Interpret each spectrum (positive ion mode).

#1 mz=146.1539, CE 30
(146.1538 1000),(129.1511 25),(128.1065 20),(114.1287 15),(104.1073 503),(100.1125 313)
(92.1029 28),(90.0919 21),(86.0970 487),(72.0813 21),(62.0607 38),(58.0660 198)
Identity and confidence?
C8H20NO+; most likely C8H19NO as [M+H]+. No structure assigned. Class: Organonitrogen compounds. tR 250 s.
Candidates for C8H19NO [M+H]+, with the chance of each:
  31% N-ethyl-N-propylpropan-1-amine oxide, CCC[N+]([O-])(CC)CCC
  6% CCCC[N+](C)([O-])CCC (in silico)
  63% none of these

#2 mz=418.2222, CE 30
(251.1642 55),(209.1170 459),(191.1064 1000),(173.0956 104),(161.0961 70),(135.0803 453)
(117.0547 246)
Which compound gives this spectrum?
C23H32NO6+; most likely C23H28O6 as [M+NH4]+. No structure assigned. Class: Benzene and substituted derivatives. tR 259 s.
Candidates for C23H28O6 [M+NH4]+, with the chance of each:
  48% CC(=O)OCC(O)COc1ccc(C(C)(C)c2ccc(OCC3CO3)cc2)cc1
  5% CC(=O)OC(CO)COc1ccc(C(C)(C)c2ccc(OCC3CO3)cc2)cc1 (in silico)
  47% none of these

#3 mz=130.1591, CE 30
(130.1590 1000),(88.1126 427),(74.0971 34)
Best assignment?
Fragment formulas: 88.1126 C5H14N+, 74.0971 C4H12N+. Ion formula C8H20N+; adduct and structure open. Class: Organonitrogen compounds. tR 255 s.

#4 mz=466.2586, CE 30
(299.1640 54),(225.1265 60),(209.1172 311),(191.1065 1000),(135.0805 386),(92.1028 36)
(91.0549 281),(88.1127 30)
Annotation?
Assigned ions: 191.1065 C12H15O2+, 135.0805 C9H11O+. C28H36NO5+; most likely C28H32O5 as [M+NH4]+. No structure assigned. Class: Benzene and substituted derivatives. tR 261 s.
Candidates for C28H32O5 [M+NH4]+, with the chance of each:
  19% CC(C)(c1ccc(OCC(O)COCc2ccccc2)cc1)c1ccc(OCC2CO2)cc1 (in silico)
  81% none of these

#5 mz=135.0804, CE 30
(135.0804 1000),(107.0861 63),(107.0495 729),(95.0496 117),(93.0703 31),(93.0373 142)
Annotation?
Ion formula C9H11O+; adduct and structure open. Class: Phenol ethers. tR 256 s.

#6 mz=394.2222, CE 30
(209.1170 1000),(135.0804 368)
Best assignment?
Bisphenol A bis(2,3-dihydroxypropyl) ether, CC(C)(c1ccc(OCC(O)CO)cc1)c1ccc(OCC(O)CO)cc1; C21H28O6, [M+NH4]+. No standard was run. Class: Benzene and substituted derivatives. tR 260 s.
Candidates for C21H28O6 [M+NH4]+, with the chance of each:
  93% Bisphenol A bis(2,3-dihydroxypropyl) ether, CC(C)(c1ccc(OCC(O)CO)cc1)c1ccc(OCC(O)CO)cc1
  7% none of these

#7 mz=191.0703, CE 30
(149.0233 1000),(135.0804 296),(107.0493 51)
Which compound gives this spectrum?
Ion formula C11H11O3+; adduct and structure open. tR 258 s.
Candidates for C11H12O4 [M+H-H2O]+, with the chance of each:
  12% 2-propoxycarbonylbenzoic acid, CCCOC(=O)c1ccccc1C(=O)O
  88% none of these

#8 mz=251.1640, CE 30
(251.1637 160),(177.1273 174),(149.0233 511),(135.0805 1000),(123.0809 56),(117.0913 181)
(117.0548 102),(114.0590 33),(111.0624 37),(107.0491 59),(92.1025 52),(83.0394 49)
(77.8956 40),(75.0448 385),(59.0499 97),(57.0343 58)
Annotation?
Assigned ions: 135.0805 C9H11O+, 117.0913 C6H13O2+, 75.0448 C3H7O2+. Ion formula C15H23O3+; adduct and structure open. Possibly formed in the source. tR 253 s.

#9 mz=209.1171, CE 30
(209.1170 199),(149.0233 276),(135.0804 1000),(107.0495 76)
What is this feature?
Ion formula C12H17O3+; adduct and structure open. Possibly formed in the source. tR 256 s.

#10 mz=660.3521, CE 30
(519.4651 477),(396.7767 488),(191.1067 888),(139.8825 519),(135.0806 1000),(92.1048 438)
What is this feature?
Unknown. tR 263 s.

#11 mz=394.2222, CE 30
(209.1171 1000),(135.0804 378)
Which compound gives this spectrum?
Bisphenol A bis(2,3-dihydroxypropyl) ether, CC(C)(c1ccc(OCC(O)CO)cc1)c1ccc(OCC(O)CO)cc1; C21H28O6, [M+NH4]+. No standard was run. Class: Benzene and substituted derivatives. tR 251 s.
Candidates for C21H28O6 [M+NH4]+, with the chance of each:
  93% Bisphenol A bis(2,3-dihydroxypropyl) ether, CC(C)(c1ccc(OCC(O)CO)cc1)c1ccc(OCC(O)CO)cc1
  7% none of these

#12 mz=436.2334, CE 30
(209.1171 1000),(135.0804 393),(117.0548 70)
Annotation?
C23H34NO7+; most likely C23H30O7 as [M+NH4]+. No structure assigned. Class: Benzene and substituted derivatives. tR 258 s.
Candidates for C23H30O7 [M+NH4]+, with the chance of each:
  20% CC(=O)OCC(O)COc1ccc(C(C)(C)c2ccc(OCC(O)CO)cc2)cc1 (in silico)
  4% CC(=O)OC(CO)COc1ccc(C(C)(C)c2ccc(OCC(O)CO)cc2)cc1 (in silico)
  76% none of these

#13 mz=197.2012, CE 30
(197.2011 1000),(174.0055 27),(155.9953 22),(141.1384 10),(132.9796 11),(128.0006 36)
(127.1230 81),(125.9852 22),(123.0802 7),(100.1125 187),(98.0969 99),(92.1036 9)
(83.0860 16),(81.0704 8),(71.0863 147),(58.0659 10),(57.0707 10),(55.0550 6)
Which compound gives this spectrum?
Ion formula C12H25N2+; adduct and structure open. tR 257 s.

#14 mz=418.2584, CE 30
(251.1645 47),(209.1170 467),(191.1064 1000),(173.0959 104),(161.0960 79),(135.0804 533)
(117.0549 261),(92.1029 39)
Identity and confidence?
C24H36NO5+; most likely C24H32O5 as [M+NH4]+. No structure assigned. Class: Benzene and substituted derivatives. tR 256 s.
Candidates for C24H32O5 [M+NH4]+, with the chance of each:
  27% CCCOCC(O)COc1ccc(C(C)(C)c2ccc(OCC3CO3)cc2)cc1
  16% CC(C)OCC(O)COc1ccc(C(C)(C)c2ccc(OCC3CO3)cc2)cc1 (in silico)
  57% none of these

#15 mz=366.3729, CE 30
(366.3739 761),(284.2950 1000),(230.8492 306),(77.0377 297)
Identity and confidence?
Ion formula C24H48NO+; adduct and structure open. tR 262 s.
Candidates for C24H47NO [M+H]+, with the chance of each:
  14% N-cyclohexyloctadecanamide, CCCCCCCCCCCCCCCCCC(=O)NC1CCCCC1
  3% N-(3-ethylcyclobutyl)octadecanamide, CCCCCCCCCCCCCCCCCC(=O)NC1CC(CC)C1
  83% none of these

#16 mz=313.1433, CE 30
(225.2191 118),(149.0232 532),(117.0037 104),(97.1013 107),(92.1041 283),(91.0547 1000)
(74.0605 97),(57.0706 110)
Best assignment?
Benzyl butyl phthalate, CCCCOC(=O)c1ccccc1C(=O)OCc1ccccc1 or a close isomer (C19H20O4, [M+H]+). Class: Benzene and substituted derivatives. tR 250 s.
Candidates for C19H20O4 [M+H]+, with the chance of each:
  90% Benzyl butyl phthalate, CCCCOC(=O)c1ccccc1C(=O)OCc1ccccc1
  10% none of these

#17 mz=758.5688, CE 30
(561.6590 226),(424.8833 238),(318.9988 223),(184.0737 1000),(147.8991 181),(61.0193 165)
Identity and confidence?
Fragments are those of a phosphatidylcholine. Mass fits PC 34:2, C42H80NO8P, as [M+H]+. tR 254 s.

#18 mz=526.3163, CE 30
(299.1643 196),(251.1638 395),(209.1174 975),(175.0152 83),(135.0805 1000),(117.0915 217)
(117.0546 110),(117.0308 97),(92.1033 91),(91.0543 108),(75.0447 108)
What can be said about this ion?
Fragments: 209.1174 C12H17O3+, 135.0805 C9H11O+. C31H44NO6+; most likely C31H40O6 as [M+NH4]+. No structure assigned. Class: Benzene and substituted derivatives. tR 256 s.
Candidates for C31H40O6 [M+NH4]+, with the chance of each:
  21% CC(C)OCC(O)COc1ccc(C(C)(C)c2ccc(OCC(O)COCc3ccccc3)cc2)cc1 (in silico)
  79% none of these

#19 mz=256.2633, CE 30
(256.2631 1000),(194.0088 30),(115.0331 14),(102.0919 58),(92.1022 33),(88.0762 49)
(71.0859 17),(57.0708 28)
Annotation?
Ion formula C16H34NO+; adduct and structure open. Possibly formed in the source. tR 252 s.

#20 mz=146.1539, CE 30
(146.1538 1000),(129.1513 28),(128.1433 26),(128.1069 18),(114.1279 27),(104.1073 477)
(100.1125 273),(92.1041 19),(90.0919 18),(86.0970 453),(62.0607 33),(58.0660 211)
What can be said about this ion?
C8H20NO+; most likely C8H19NO as [M+H]+. No structure assigned. Class: Organonitrogen compounds. tR 259 s.
Candidates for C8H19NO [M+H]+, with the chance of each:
  31% N-ethyl-N-propylpropan-1-amine oxide, CCC[N+]([O-])(CC)CCC
  6% CCCC[N+](C)([O-])CCC (in silico)
  63% none of these

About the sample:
Sample origin: Homo sapiens
Acquired on: Thermo Q Exactive Orbitrap
Study design: Human CD34+ derived erythroid cells were CRISPR edited to delete GLUT1 (SLC2A1) or given a non-targeting guide, then differentiated into reticulocytes. Metabolomics and lipidomics were run to find metabolic changes from GLUT1 absence.
Material: cultured CD34+-derived reticulocytes
Extract: MeOH:MeCN:H2O (5:3:2)
Method: lipidomics, positive mode
Data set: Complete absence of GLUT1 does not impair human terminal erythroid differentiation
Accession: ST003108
